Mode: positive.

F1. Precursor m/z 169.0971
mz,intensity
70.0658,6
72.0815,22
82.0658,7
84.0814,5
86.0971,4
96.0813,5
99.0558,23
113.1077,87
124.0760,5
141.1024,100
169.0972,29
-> Ion formula C8H13N2O2+; adduct and structure open. (p = 1.00). Eluted at 306 s.
Peaks: 169.0972 C8H13N2O2+ precursor | 141.1024 C7H13N2O+ loss of CO | 124.0760 C7H10NO+ loss of CH3NO | 113.1077 C6H13N2+ loss of C2O2 | 99.0558 C4H7N2O+ loss of C4H6O | 96.0813 C6H10N+ loss of C2H3NO2 | 86.0971 C5H12N+ loss of C3HNO2 | 84.0814 C5H10N+ loss of C3H3NO2 | 82.0658 C5H8N+ loss of C3H5NO2 | 72.0815 C4H10N+ loss of C4H3NO2 | 70.0658 C4H8N+ loss of C4H5NO2

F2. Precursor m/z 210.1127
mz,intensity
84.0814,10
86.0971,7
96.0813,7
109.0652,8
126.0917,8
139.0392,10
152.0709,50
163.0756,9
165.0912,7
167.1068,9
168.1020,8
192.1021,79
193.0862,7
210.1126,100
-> C11H16NO3+; most likely C11H15NO3 as [M+H]+. No structure assigned. (p = 0.93). Eluted at 309 s.
Peaks: 210.1126 C11H16NO3+ precursor | 193.0862 C11H13O3+ loss of NH3 | 192.1021 C11H14NO2+ loss of H2O | 168.1020 C9H14NO2+ loss of C2H2O | 167.1068 C10H15O2+ loss of HNCO | 165.0912 C10H13O2+ loss of CH3NO | 163.0756 C10H11O2+ loss of CH5NO | 152.0709 C8H10NO2+ loss of C3H6O | 139.0392 C7H7O3+ loss of C4H9N | 126.0917 C7H12NO+ loss of C4H4O2 | 109.0652 C7H9O+ | 96.0813 C6H10N+ | 86.0971 C5H12N+ | 84.0814 C5H10N+

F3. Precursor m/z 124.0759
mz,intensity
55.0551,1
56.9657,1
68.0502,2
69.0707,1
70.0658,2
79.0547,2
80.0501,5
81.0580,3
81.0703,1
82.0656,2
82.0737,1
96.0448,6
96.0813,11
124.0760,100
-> Ion formula C7H10NO+; adduct and structure open. (p = 1.00). Eluted at 297 s.
Peaks: 124.0760 C7H10NO+ precursor | 96.0813 C6H10N+ loss of CO | 96.0448 C5H6NO+ loss of C2H4 | 82.0656 C5H8N+ loss of C2H2O | 81.0703 C6H9+ loss of HNCO | 80.0501 C5H6N+ loss of C2H4O | 79.0547 C6H7+ loss of CH3NO | 70.0658 C4H8N+ loss of C3H2O | 69.0707 C5H9+ loss of C2HNO | 68.0502 C4H6N+ loss of C3H4O | 55.0551 C4H7+ loss of C3H3NO

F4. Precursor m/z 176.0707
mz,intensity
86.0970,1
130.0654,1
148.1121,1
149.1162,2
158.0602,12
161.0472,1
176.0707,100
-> C10H10NO2+; most likely C10H9NO2 as [M+H]+. No structure assigned. (p = 0.95). Eluted at 298 s.
Peaks: 176.0707 C10H10NO2+ precursor | 158.0602 C10H8NO+ loss of H2O | 130.0654 C9H8N+ loss of CH2O2

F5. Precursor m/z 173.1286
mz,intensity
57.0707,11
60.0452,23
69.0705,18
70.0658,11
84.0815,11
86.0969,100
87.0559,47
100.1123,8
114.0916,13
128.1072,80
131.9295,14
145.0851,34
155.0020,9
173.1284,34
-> Ion formula C8H17N2O2+; adduct and structure open. Likely class: Carboxylic acids and derivatives. (p = 1.00). Eluted at 294 s.
Peaks: 173.1284 C8H17N2O2+ precursor | 128.1072 C7H14NO+ loss of CH3NO | 114.0916 C6H12NO+ loss of C2H5NO | 100.1123 C6H14N+ loss of C2H3NO2 | 87.0559 C3H7N2O+ loss of C5H10O | 86.0969 C5H12N+ loss of C3H5NO2 | 84.0815 C5H10N+ loss of C3H7NO2 | 70.0658 C4H8N+ | 69.0705 C5H9+ | 60.0452 C2H6NO+ | 57.0707 C4H9+

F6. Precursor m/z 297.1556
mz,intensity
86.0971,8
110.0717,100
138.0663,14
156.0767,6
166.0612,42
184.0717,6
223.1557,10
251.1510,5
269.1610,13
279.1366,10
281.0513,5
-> C13H21N4O4+; most likely C13H20N4O4 as [M+H]+. No structure assigned. Likely class: Carboxylic acids and derivatives. (p = 0.98). Eluted at 311 s.
Candidates for C13H20N4O4 [M+H]+, with the chance of each: CCC(C)C(NC(=O)C(Cc1cnc[nH]1)NC=O)C(=O)O (in silico) 19% | CC(C)CC(NC(=O)C(Cc1cnc[nH]1)NC=O)C(=O)O (in silico) 3% | none of these 78%
Peaks: 269.1610 C12H21N4O3+ loss of CO | 251.1510 C12H19N4O2+ loss of CH2O2 | 223.1557 C11H19N4O+ loss of C2H2O3 | 184.0717 C7H10N3O3+ | 166.0612 C7H8N3O2+ | 156.0767 C6H10N3O2+ | 138.0663 C6H8N3O+ | 110.0717 C5H8N3+ | 86.0971 C5H12N+

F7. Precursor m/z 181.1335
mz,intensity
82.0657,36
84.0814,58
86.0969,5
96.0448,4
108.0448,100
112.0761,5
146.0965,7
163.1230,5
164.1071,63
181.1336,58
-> Ion formula C10H17N2O+; adduct and structure open. (p = 0.98). Eluted at 306 s.
Peaks: 181.1336 C10H17N2O+ precursor | 164.1071 C10H14NO+ loss of NH3 | 163.1230 C10H15N2+ loss of H2O | 146.0965 C10H12N+ loss of H2O + NH3 | 112.0761 C6H10NO+ loss of C4H7N | 108.0448 C6H6NO+ loss of C4H11N | 96.0448 C5H6NO+ loss of C5H11N | 86.0969 C5H12N+ loss of C5H5NO | 84.0814 C5H10N+ loss of C5H7NO | 82.0657 C5H8N+ loss of C5H9NO

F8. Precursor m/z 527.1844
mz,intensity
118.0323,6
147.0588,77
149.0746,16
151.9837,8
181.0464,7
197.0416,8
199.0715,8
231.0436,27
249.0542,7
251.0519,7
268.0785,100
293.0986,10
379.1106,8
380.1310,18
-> C19H35N4O9S2+; most likely C19H34N4O9S2 as [M+H]+. No structure assigned. (p = 0.93). Eluted at 307 s.
Candidates for C19H34N4O9S2 [M+H]+, with the chance of each: CC(C)(CO)C(O)C(=O)NCCC(=O)NCCSSCC(NC(=O)CCC(N)C(=O)O)C(=O)O (in silico) 21% | none of these 79%
Peaks: 379.1106 C12H27O9S2+ | 293.0986 C10H17N2O8+ | 268.0785 C7H14N3O8+ | 251.0519 C7H11N2O8+ | 199.0715 C8H11N2O4+ | 149.0746 C5H13N2OS+ | 147.0588 C5H11N2OS+ | 118.0323 C4H8NOS+

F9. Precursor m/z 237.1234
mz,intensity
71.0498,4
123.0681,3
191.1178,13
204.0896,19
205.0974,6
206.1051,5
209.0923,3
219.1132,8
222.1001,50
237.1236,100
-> Ion formula C12H17N2O3+; adduct and structure open. (p = 1.00). Eluted at 299 s.
Peaks: 237.1236 C12H17N2O3+ precursor | 222.1001 C11H14N2O3+• | 219.1132 C12H15N2O2+ loss of H2O | 209.0923 C10H13N2O3+ loss of C2H4 | 206.1051 C11H14N2O2+• | 205.0974 C11H13N2O2+ loss of CH4O | 204.0896 C11H12N2O2+• | 191.1178 C11H15N2O+ loss of CH2O2 | 71.0498 C4H7O+

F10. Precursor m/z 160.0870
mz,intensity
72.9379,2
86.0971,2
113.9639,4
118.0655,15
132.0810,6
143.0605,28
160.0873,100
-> C9H10N3+; most likely C9H9N3 as [M+H]+. No structure assigned. (p = 0.96). Eluted at 299 s.
Candidates for C9H9N3 [M+H]+, with the chance of each: 1H-indole-3-carboximidamide, N=C(N)c1c[nH]c2ccccc12 27% | none of these 73%
Peaks: 160.0873 C9H10N3+ precursor | 143.0605 C9H7N2+ loss of NH3 | 118.0655 C8H8N+ loss of CH2N2

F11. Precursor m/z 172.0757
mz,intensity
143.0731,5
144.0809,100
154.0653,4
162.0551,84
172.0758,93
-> Ion formula C11H10NO+; adduct and structure open. (p = 1.00). Eluted at 310 s.
Candidates for C11H9NO [M+H]+, with the chance of each: 2-(1H-indol-3-yl)prop-2-enal, C=C(C=O)c1c[nH]c2ccccc12 22% | none of these 78%
Peaks: 172.0758 C11H10NO+ precursor | 154.0653 C11H8N+ loss of H2O | 144.0809 C10H10N+ loss of CO

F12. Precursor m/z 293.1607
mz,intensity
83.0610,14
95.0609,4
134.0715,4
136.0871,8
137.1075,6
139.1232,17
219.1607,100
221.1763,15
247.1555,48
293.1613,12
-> Ion formula C14H21N4O3+; adduct and structure open. Likely class: Carboxylic acids and derivatives. (p = 0.99). Eluted at 301 s.
Candidates for C14H20N4O3 [M+H]+, with the chance of each: CC(C)CC1NC=CN(C(Cc2cnc[nH]2)C(=O)O)C1=O (in silico) 10% | none of these 90%
Peaks: 293.1613 C14H21N4O3+ precursor | 247.1555 C13H19N4O+ loss of CH2O2 | 221.1763 C12H21N4+ loss of C2O3 | 219.1607 C12H19N4+ loss of C2H2O3 | 139.1232 C8H15N2+ | 137.1075 C8H13N2+ | 136.0871 C7H10N3+ | 134.0715 C7H8N3+ | 95.0609 C5H7N2+ | 83.0610 C4H7N2+

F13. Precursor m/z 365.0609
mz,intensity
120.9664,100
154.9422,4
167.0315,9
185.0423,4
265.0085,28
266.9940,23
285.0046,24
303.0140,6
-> Not annotated. Eluted at 298 s.

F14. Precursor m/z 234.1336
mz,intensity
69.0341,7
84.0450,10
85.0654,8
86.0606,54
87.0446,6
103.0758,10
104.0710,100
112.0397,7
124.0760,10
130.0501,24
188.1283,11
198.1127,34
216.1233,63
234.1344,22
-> Level 3: C10H19NO5 | [M+H]+ | Hopantenic acid or isomer | CC(C)(CO)C(O)C(=O)NCCCC(=O)O. Eluted at 309 s.
Peaks: 234.1344 C10H20NO5+ precursor | 216.1233 C10H18NO4+ loss of H2O | 198.1127 C10H16NO3+ loss of 2 H2O | 130.0501 C5H8NO3+ | 112.0397 C5H6NO2+ | 104.0710 C4H10NO2+ | 103.0758 C5H11O2+ | 87.0446 C4H7O2+ | 86.0606 C4H8NO+ | 85.0654 C5H9O+ | 84.0450 C4H6NO+ | 69.0341 C4H5O+

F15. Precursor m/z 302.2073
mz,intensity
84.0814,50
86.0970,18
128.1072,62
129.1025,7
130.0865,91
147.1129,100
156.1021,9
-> C14H28N3O4+; most likely C14H27N3O4 as [M+H]+. No structure assigned. (p = 0.96). Eluted at 309 s.
Candidates for C14H27N3O4 [M+H]+, with the chance of each: CC(=O)NC(CC(C)C)C(=O)NC(CCCCN)C(=O)O 8% | CCC(C)C(NC(C)=O)C(=O)NC(CCCCN)C(=O)O (in silico) 4% | none of these 88%
Peaks: 156.1021 C8H14NO2+ | 147.1129 C6H15N2O2+ | 130.0865 C6H12NO2+ | 129.1025 C6H13N2O+ | 128.1072 C7H14NO+ | 86.0970 C5H12N+ | 84.0814 C5H10N+

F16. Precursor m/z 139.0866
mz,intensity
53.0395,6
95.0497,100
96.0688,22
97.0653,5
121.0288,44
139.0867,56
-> Ion formula C7H11N2O+; adduct and structure open. (p = 0.99). Eluted at 300 s.
Peaks: 139.0867 C7H11N2O+ precursor | 97.0653 C6H9O+ loss of CH2N2 | 95.0497 C6H7O+ loss of CH4N2 | 53.0395 C4H5+ loss of C3H6N2O

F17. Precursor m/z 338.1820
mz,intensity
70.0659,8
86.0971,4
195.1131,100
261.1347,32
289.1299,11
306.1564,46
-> Ion formula C15H24N5O4+; adduct and structure open. This ion alone may not settle the call. (p = 0.93). Eluted at 308 s.
Peaks: 306.1564 C14H20N5O3+ loss of CH4O | 289.1299 C14H17N4O3+ loss of CH7NO | 195.1131 C10H15N2O2+ | 86.0971 C5H12N+ | 70.0659 C4H8N+

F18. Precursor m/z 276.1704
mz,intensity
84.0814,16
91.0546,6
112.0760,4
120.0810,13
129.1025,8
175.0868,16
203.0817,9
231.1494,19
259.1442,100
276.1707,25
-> Ion formula C15H22N3O2+; adduct and structure open. Likely class: Carboxylic acids and derivatives. (p = 1.00). Eluted at 309 s.
Candidates for C15H21N3O2 [M+H]+, with the chance of each: 3-(4-aminobutyl)-6-benzylpiperazine-2,5-dione, NCCCCC1NC(=O)C(Cc2ccccc2)NC1=O 41% | none of these 59%
Peaks: 276.1707 C15H22N3O2+ precursor | 259.1442 C15H19N2O2+ loss of NH3 | 231.1494 C14H19N2O+ loss of CH3NO | 203.0817 C11H11N2O2+ loss of C4H11N | 175.0868 C10H11N2O+ | 129.1025 C6H13N2O+ | 120.0810 C8H10N+ | 112.0760 C6H10NO+ | 91.0546 C7H7+ | 84.0814 C5H10N+

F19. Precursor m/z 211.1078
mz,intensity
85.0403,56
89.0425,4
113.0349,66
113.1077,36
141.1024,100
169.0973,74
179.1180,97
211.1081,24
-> Ion formula C10H15N2O3+; adduct and structure open. (p = 0.94). Eluted at 296 s.
Peaks: 211.1081 C10H15N2O3+ precursor | 169.0973 C8H13N2O2+ loss of C2H2O | 141.1024 C7H13N2O+ loss of C3H2O2 | 113.1077 C6H13N2+ loss of C4H2O3 | 113.0349 C4H5N2O2+ loss of C6H10O | 85.0403 C3H5N2O+

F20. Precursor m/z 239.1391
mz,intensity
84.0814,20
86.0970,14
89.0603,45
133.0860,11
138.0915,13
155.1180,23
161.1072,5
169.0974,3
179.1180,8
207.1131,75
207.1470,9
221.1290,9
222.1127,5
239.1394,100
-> C12H19N2O3+; most likely C12H18N2O3 as [M+H]+. No structure assigned. (p = 0.73). Eluted at 298 s.
Peaks: 239.1394 C12H19N2O3+ precursor | 222.1127 C12H16NO3+ loss of NH3 | 221.1290 C12H17N2O2+ loss of H2O | 207.1131 C11H15N2O2+ loss of CH4O | 179.1180 C10H15N2O+ loss of C2H4O2 | 169.0974 C8H13N2O2+ loss of C4H6O | 161.1072 C10H13N2+ loss of C2H6O3 | 155.1180 C8H15N2O+ loss of C4H4O2 | 138.0915 C8H12NO+ | 86.0970 C5H12N+ | 84.0814 C5H10N+

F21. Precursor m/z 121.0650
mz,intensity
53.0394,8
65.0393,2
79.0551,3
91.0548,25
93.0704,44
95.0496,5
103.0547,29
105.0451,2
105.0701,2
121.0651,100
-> Ion formula C8H9O+; adduct and structure open. (p = 1.00). Eluted at 309 s.
Peaks: 121.0651 C8H9O+ precursor | 103.0547 C8H7+ loss of H2O | 95.0496 C6H7O+ loss of C2H2 | 93.0704 C7H9+ loss of CO | 91.0548 C7H7+ loss of CH2O | 79.0551 C6H7+ loss of C2H2O | 65.0393 C5H5+ loss of C3H4O | 53.0394 C4H5+ loss of C4H4O

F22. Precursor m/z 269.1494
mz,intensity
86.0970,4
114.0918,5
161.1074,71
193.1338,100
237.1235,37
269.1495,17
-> Unknown. Eluted at 295 s.

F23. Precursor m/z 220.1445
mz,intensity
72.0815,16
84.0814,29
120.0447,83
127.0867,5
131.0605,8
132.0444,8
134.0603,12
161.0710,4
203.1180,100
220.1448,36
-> C12H18N3O+; most likely C12H17N3O as [M+H]+. No structure assigned. (p = 0.96). Eluted at 306 s.
Peaks: 220.1448 C12H18N3O+ precursor | 203.1180 C12H15N2O+ loss of NH3 | 161.0710 C9H9N2O+ loss of C3H9N | 134.0603 C8H8NO+ loss of C4H10N2 | 132.0444 C8H6NO+ loss of C4H12N2 | 131.0605 C8H7N2+ loss of C4H11NO | 127.0867 C6H11N2O+ loss of C6H7N | 120.0447 C7H6NO+ | 84.0814 C5H10N+ | 72.0815 C4H10N+

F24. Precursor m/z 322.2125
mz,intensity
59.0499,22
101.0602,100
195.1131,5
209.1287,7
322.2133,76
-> C17H28N3O3+; most likely C17H27N3O3 as [M+H]+. No structure assigned. (p = 0.80). Eluted at 301 s.
Candidates for C17H27N3O3 [M+H]+, with the chance of each: CCNC(=NCc1ccc(OCCCC(=O)OC)cc1)NCC 13% | none of these 87%
Peaks: 322.2133 C17H28N3O3+ precursor | 209.1287 C11H17N2O2+ | 195.1131 C10H15N2O2+ | 101.0602 C5H9O2+ | 59.0499 C3H7O+

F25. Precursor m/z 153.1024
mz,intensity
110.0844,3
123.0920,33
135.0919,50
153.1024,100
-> C8H13N2O+; most likely C8H12N2O as [M+H]+. No structure assigned. (p = 0.95). Eluted at 298 s.
Candidates for C8H12N2O [M+H]+, with the chance of each: 2-(3,6-dimethylpyrazin-2-yl)ethanol, Cc1cnc(C)c(CCO)n1 30% | 2-(5,6-dimethylpyrazin-2-yl)ethanol, Cc1ncc(CCO)nc1C 7% | Cc1cnc(CCO)c(C)n1 (in silico) 6% | none of these 57%
Peaks: 153.1024 C8H13N2O+ precursor | 135.0919 C8H11N2+ loss of H2O | 123.0920 C7H11N2+ loss of CH2O

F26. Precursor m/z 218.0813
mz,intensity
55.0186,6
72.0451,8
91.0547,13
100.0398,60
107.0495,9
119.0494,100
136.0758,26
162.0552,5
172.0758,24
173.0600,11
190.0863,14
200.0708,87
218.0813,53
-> Ion formula C12H12NO3+; adduct and structure open. (p = 1.00). Eluted at 306 s.
Candidates for C12H13NO4 [M+H-H2O]+, with the chance of each: O=C1CCC(=O)N1CC(O)c1ccc(O)cc1 (in silico) 8% | O=C(O)CCC(=O)NC=Cc1ccc(O)cc1 (in silico) 6% | none of these 86%
Peaks: 218.0813 C12H12NO3+ precursor | 200.0708 C12H10NO2+ loss of H2O | 190.0863 C11H12NO2+ loss of CO | 173.0600 C11H9O2+ loss of CH3NO | 172.0758 C11H10NO+ loss of CH2O2 | 162.0552 C9H8NO2+ loss of C3H4O | 136.0758 C8H10NO+ loss of C4H2O2 | 119.0494 C8H7O+ loss of C4H5NO2 | 107.0495 C7H7O+ | 100.0398 C4H6NO2+ | 91.0547 C7H7+ | 72.0451 C3H6NO+ | 55.0186 C3H3O+

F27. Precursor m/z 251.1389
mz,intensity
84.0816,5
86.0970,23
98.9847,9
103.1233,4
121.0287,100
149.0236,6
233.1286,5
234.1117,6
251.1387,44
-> Ion formula C13H19N2O3+; adduct and structure open. This ion alone may not settle the call. (p = 0.96). Eluted at 308 s.
Peaks: 251.1387 C13H19N2O3+ precursor | 233.1286 C13H17N2O2+ loss of H2O | 149.0236 C8H5O3+ | 121.0287 C7H5O2+ | 103.1233 C5H15N2+ | 86.0970 C5H12N+ | 84.0816 C5H10N+

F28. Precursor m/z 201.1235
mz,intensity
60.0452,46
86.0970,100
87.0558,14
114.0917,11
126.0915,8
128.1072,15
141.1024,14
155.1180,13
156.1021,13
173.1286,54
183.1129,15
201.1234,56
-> C9H17N2O3+; most likely C9H16N2O3 as [M+H]+. No structure assigned. (p = 0.90). Eluted at 300 s.
Candidates, with the chance of each: CC(C)CC1N=C(O)C(CO)N=C1O as [M+H]+ 30% | Cyclo-(Ile-Ser), CCC(C)C1NC(=O)C(CO)NC1=O as [M+H]+ 14% | Serylleucine, CC(C)CC(NC(=O)C(N)CO)C(=O)O as [M+H-H2O]+ 5% | none of these 51%
Peaks: 201.1234 C9H17N2O3+ precursor | 183.1129 C9H15N2O2+ loss of H2O | 173.1286 C8H17N2O2+ loss of CO | 156.1021 C8H14NO2+ loss of CH3NO | 155.1180 C8H15N2O+ loss of CH2O2 | 141.1024 C7H13N2O+ loss of C2H4O2 | 128.1072 C7H14NO+ loss of C2H3NO2 | 126.0915 C7H12NO+ loss of C2H5NO2 | 114.0917 C6H12NO+ loss of C3H5NO2 | 87.0558 C3H7N2O+ | 86.0970 C5H12N+ | 60.0452 C2H6NO+

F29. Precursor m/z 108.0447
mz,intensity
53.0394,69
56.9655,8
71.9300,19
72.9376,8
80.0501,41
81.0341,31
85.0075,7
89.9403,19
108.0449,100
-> Ion formula C6H6NO+; adduct and structure open. (p = 1.00). Eluted at 306 s.
Peaks: 108.0449 C6H6NO+ precursor | 81.0341 C5H5O+ loss of HCN | 80.0501 C5H6N+ loss of CO | 53.0394 C4H5+ loss of C2HNO

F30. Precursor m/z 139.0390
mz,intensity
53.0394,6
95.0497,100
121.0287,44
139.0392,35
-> C7H7O3+; most likely C7H6O3 as [M+H]+. No structure assigned. (p = 0.98). Eluted at 301 s.
Candidates for C7H6O3 [M+H]+, with the chance of each: 4-Hydroxybenzoic acid, O=C(O)c1ccc(O)cc1 34% | Salicylic acid, O=C(O)c1ccccc1O 10% | none of these 56%
Peaks: 139.0392 C7H7O3+ precursor | 121.0287 C7H5O2+ loss of H2O | 95.0497 C6H7O+ loss of CO2 | 53.0394 C4H5+ loss of C3H2O3

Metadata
Organism or sample type: Caenorhabditis elegans
Acquired on: Q Exactive HF
Preparation in this study: Methanol extraction of lyophilized worm pellets or spent medium; Vanquish UHPLC, Hypersil GOLD C18, water-acetonitrile with 0.1% formic acid; Q Exactive HF, positive mode, MS2 acquisition.
This injection: genotype: glo-1 null mutant; material: spent medium (exo-metabolome); method: MS2 acquisition: top5
Dataset: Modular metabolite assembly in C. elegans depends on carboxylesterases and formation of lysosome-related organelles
Tags: metabolomics, C. elegans, carboxylesterase, biosynthesis, Lysosome related organelles, Gut granules
MassIVE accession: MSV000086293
